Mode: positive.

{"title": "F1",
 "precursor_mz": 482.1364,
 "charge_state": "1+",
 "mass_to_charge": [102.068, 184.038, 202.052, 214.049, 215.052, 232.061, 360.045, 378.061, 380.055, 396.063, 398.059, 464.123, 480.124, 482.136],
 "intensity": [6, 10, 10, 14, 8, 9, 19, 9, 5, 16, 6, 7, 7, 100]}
Formula only (level 4): ion C22H18F2N7O4+; adduct uncertain. RT 4.2 min.
Peak formulas, by exact mass: 482.136 C22H18F2N7O4+ precursor; 396.063 C17H8F2N7O3+ (loss of C5H10O); 378.061 C18H9FN5O4+ (loss of C4H9FN2)

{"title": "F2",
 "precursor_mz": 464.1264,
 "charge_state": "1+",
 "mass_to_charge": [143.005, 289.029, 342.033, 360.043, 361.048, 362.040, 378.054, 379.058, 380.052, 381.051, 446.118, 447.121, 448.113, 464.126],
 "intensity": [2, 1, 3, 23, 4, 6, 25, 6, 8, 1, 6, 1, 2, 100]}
Ion C23H24ClFNO6+, likely [M+H]+ of C23H23ClFNO6; structure open. Class: Quinolines and derivatives. Confidence 0.94. RT 4.8 min.
Chance of each structure for C23H23ClFNO6 [M+H]+: COc1cc2c(cc1C(O)c1cccc(Cl)c1F)c(=O)c(C(=O)O)cn2C(CO)C(C)C 0.30; COc1cc2c(cc1Cc1ccc(O)c(Cl)c1F)c(=O)c(C(=O)O)cn2C(CO)C(C)C 0.22; COc1cc2c(cc1Cc1cccc(Cl)c1F)c(O)c(C(=O)O)c(=O)n2C(CO)C(C)C 0.04; something else 0.44
Peak formulas, by exact mass: 464.126 C23H24ClFNO6+ precursor; 446.118 C23H22ClFNO5+ (loss of H2O); 381.051 C18H15ClFO6+ (loss of C5H9N); 378.054 C18H14ClFNO5+ (loss of C5H10O); 362.040 C17H13ClNO6+ (loss of C6H11F); 360.043 C18H12ClFNO4+ (loss of C5H12O2); 143.005 C7H5ClF+

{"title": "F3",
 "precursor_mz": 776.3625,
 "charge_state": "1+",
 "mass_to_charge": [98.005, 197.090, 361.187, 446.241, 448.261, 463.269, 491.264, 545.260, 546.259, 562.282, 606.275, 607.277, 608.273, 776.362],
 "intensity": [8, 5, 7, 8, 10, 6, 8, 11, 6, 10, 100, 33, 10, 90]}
Cobicistat, CC(C)c1nc(CN(C)C(=O)NC(CCN2CCOCC2)C(=O)NC(CCC(Cc2ccccc2)NC(=O)OCc2cncs2)Cc2ccccc2)cs1; C40H53N7O5S2, [M+H]+. No standard was run. Class: Carboxylic acids and derivatives. Confidence 0.92. RT 4.9 min.
Chance of each structure for C40H53N7O5S2 [M+H]+: Cobicistat, CC(C)c1nc(CN(C)C(=O)NC(CCN2CCOCC2)C(=O)NC(CCC(Cc2ccccc2)NC(=O)OCc2cncs2)Cc2ccccc2)cs1 0.92; something else 0.08
Peak formulas, by exact mass: 776.362 C40H54N7O5S2+ precursor; 98.005 C4H4NS+ from *Cc1cncs1

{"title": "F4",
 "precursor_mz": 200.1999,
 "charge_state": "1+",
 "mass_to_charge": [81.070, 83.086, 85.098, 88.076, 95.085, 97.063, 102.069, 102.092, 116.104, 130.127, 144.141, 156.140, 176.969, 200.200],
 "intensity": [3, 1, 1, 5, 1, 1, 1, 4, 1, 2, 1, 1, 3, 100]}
Ion C12H26NO+, likely [M+H]+ of C12H25NO; structure open. Confidence 0.90. RT 5.6 min.
Chance of each structure for C12H25NO [M+H]+: Dodecanamide, CCCCCCCCCCCC(N)=O 0.38; N,N-Dimethyldecanamide, CCCCCCCCCC(=O)N(C)C 0.03; something else 0.59
Peak formulas, by exact mass: 200.200 C12H26NO+ precursor; 102.092 C5H12NO+ (loss of C7H14); 95.085 C7H11+ (loss of C5H15NO); 88.076 C4H10NO+ (loss of C8H16); 83.086 C6H11+ (loss of C6H15NO); 81.070 C6H9+ (loss of C6H17NO)

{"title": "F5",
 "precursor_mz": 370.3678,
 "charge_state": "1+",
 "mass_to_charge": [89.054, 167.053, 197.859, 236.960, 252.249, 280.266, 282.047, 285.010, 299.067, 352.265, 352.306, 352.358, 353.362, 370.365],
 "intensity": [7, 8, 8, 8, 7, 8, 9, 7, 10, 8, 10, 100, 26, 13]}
Ion formula C23H48NO2+; adduct and structure open. Confidence 0.93. RT 8.3 min.
Peak formulas, by exact mass: 370.365 C23H48NO2+ precursor; 352.358 C23H46NO+ (loss of H2O)

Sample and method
Organism: Homo sapiens
Acquired on: maXis impact HD
Preparation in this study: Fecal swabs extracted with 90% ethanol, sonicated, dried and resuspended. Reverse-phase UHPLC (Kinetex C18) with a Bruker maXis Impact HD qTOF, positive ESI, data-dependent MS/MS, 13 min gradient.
Extract: 90% ethanol-water
Material: stool (fecal swab)
Method: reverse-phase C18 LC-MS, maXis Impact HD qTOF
Dataset: American Gut Phase 1 - Metabolomics
Tags: human, stool, fecal, metabolome
